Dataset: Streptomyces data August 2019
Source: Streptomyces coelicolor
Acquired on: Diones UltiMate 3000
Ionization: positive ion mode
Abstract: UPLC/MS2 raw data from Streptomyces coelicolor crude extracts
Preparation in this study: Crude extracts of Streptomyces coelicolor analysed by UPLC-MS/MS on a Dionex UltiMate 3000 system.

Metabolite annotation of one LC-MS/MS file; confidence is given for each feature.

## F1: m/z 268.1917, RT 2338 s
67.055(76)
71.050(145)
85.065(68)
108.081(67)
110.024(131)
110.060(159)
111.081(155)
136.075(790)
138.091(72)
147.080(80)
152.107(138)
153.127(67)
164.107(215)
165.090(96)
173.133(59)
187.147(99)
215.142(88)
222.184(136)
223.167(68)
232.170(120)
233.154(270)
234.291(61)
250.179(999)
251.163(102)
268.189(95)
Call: Ion formula C15H26NO3+; adduct and structure open. Estimated probability 0.99.

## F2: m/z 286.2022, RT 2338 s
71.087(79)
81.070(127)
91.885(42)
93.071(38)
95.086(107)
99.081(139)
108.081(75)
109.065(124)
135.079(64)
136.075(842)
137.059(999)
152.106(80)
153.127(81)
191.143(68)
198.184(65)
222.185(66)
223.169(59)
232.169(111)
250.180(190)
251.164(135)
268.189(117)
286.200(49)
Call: Ion formula C15H28NO4+; adduct and structure open. Estimated probability 1.00.

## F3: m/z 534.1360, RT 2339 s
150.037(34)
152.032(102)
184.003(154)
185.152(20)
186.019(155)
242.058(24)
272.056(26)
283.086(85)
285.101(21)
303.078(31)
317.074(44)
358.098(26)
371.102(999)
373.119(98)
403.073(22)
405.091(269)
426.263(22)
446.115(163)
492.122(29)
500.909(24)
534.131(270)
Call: Likely formula C22H29N3O7S2 ([M+Na]+, ion C22H29N3NaO7S2+). Class: Carboxylic acids and derivatives. Estimated probability 0.91.

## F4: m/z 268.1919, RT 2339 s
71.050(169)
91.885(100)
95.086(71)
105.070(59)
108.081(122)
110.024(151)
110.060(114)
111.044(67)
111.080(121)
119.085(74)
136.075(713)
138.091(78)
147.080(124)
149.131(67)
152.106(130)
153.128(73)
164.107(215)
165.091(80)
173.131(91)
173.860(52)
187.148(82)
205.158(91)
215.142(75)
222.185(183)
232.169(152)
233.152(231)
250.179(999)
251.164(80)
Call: Ion formula C15H26NO3+; adduct and structure open. Estimated probability 0.99.

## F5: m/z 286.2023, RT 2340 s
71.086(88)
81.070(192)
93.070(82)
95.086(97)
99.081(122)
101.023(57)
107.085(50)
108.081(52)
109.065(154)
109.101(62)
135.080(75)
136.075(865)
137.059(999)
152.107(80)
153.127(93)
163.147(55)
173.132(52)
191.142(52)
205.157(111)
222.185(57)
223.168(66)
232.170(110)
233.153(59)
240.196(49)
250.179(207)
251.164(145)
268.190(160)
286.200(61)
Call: Main product ions: 250.179 C15H24NO2+, 137.059 C8H9O2+, 136.075 C8H10NO+, 81.070 C6H9+. Ion formula C15H28NO4+; adduct and structure open. Estimated probability 1.00.

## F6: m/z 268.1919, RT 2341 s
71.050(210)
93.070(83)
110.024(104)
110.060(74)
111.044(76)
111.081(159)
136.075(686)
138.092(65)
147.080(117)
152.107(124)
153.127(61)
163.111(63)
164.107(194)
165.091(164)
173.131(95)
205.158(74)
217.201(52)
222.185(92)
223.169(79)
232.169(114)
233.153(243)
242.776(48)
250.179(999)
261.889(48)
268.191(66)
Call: Fragment formulas: 250.179 C15H24NO2+, 136.075 C8H10NO+. Ion formula C15H26NO3+; adduct and structure open. Estimated probability 0.99.

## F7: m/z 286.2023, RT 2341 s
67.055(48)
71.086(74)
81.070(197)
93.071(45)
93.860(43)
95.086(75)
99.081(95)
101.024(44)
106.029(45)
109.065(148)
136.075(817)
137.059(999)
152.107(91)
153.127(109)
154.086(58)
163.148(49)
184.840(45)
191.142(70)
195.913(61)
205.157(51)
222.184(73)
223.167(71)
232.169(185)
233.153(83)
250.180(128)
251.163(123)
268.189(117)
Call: Ion formula C15H28NO4+; adduct and structure open. Estimated probability 1.00.

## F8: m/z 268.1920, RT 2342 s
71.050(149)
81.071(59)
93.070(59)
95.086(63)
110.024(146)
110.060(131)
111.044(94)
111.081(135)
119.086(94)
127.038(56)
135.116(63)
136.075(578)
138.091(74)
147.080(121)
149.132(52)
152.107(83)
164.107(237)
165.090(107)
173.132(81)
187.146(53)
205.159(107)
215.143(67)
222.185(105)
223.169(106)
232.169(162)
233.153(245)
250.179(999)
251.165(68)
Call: Fragment formulas: 250.179 C15H24NO2+, 233.153 C15H21O2+, 232.169 C15H22NO+, 164.107 C10H14NO+, 136.075 C8H10NO+, 71.050 C4H7O+. Ion formula C15H26NO3+; adduct and structure open. Estimated probability 0.99.

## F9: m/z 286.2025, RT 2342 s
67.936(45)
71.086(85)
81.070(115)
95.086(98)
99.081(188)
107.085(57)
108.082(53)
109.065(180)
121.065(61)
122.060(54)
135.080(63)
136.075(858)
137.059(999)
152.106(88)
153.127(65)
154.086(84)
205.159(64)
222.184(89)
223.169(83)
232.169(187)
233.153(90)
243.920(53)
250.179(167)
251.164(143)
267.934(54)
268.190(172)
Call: Peaks explained: 232.169 C15H22NO+, 137.059 C8H9O2+, 136.075 C8H10NO+, 99.081 C6H11O+. Ion formula C15H28NO4+; adduct and structure open. Estimated probability 1.00.

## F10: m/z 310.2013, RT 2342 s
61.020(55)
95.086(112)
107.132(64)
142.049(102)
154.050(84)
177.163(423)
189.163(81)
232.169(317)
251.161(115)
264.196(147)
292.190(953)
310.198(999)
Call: Level 4: C17H27NO4 | [M+H]+.

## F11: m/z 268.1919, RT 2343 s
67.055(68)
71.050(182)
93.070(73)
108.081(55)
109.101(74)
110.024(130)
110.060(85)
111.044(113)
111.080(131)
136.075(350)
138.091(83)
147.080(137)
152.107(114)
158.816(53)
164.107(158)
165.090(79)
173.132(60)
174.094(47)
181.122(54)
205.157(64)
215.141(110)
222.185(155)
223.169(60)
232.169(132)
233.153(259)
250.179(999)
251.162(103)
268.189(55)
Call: Fragments: 250.179 C15H24NO2+, 233.153 C15H21O2+, 222.185 C14H24NO+, 164.107 C10H14NO+, 136.075 C8H10NO+, 71.050 C4H7O+. Ion formula C15H26NO3+; adduct and structure open. Estimated probability 0.99.

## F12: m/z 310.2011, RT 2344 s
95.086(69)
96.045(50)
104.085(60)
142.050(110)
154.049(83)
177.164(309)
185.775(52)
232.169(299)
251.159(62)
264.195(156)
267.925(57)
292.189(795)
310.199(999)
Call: Assigned ions: 292.189 C17H26NO3+, 177.164 C13H21+. C17H28NO4+ fits the precursor and fragments; [M+H]+ of C17H27NO4. Structure not assigned.

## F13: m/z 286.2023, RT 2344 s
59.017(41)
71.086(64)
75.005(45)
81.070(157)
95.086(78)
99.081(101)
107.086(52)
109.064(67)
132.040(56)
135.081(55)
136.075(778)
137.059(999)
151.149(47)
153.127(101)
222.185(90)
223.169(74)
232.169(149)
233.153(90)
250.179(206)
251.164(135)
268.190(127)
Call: Fragment formulas: 250.179 C15H24NO2+, 137.059 C8H9O2+, 136.075 C8H10NO+. Ion formula C15H28NO4+; adduct and structure open. Estimated probability 1.00.

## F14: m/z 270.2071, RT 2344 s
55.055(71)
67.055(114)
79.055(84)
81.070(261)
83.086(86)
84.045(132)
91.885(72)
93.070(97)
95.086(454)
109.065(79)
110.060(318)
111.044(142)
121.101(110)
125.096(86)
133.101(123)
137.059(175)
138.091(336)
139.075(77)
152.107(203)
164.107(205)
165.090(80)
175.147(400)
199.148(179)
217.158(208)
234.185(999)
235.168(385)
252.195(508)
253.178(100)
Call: Fragment formulas: 252.195 C15H26NO2+, 235.168 C15H23O2+, 234.185 C15H24NO+, 175.147 C13H19+, 138.091 C8H12NO+, 95.086 C7H11+. Ion formula C15H28NO3+; adduct and structure open. Estimated probability 1.00.

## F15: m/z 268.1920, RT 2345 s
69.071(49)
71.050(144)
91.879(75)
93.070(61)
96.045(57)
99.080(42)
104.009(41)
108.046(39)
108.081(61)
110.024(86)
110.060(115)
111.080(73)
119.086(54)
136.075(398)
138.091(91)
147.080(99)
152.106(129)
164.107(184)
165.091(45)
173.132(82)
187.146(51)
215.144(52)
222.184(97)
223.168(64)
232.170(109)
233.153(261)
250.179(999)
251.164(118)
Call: Ion formula C15H26NO3+; adduct and structure open. Estimated probability 0.99.

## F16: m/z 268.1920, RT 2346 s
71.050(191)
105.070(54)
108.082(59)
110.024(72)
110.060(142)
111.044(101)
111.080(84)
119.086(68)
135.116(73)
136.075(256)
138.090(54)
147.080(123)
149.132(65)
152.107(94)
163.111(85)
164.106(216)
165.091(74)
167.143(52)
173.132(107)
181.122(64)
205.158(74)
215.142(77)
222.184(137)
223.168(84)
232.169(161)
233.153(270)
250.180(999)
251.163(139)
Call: Ion formula C15H26NO3+; adduct and structure open. Estimated probability 0.99.

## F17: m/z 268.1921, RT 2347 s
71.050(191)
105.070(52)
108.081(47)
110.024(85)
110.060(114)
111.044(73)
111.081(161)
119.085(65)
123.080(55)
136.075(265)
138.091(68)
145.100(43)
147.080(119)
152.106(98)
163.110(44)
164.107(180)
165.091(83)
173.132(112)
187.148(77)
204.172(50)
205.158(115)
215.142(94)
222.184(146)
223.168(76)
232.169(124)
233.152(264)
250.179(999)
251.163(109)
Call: Fragment formulas: 250.179 C15H24NO2+, 233.152 C15H21O2+, 136.075 C8H10NO+, 71.050 C4H7O+. Likely formula C15H25NO3 ([M+H]+, ion C15H26NO3+). Estimated probability 0.83.

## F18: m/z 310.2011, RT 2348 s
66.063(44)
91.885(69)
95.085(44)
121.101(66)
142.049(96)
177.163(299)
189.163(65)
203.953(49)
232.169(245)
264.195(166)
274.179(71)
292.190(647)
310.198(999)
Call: Formula only (level 4): C17H27NO4, [M+H]+.

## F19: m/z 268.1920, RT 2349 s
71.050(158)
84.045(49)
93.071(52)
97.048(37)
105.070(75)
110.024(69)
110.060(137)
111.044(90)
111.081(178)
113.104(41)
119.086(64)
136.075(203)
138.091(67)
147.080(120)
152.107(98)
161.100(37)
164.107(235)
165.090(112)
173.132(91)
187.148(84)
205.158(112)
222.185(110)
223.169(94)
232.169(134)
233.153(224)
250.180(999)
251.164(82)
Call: Peaks explained: 250.180 C15H24NO2+, 233.153 C15H21O2+, 164.107 C10H14NO+, 136.075 C8H10NO+, 111.081 C7H11O+, 71.050 C4H7O+. Likely formula C15H25NO3 ([M+H]+, ion C15H26NO3+). Estimated probability 0.83.

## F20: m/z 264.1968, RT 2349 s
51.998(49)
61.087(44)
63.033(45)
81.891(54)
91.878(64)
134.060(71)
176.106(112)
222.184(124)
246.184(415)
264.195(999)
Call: Fragment formulas: 246.184 C16H24NO+, 222.184 C14H24NO+. Ion formula C16H26NO2+; adduct and structure open. Estimated probability 0.93.
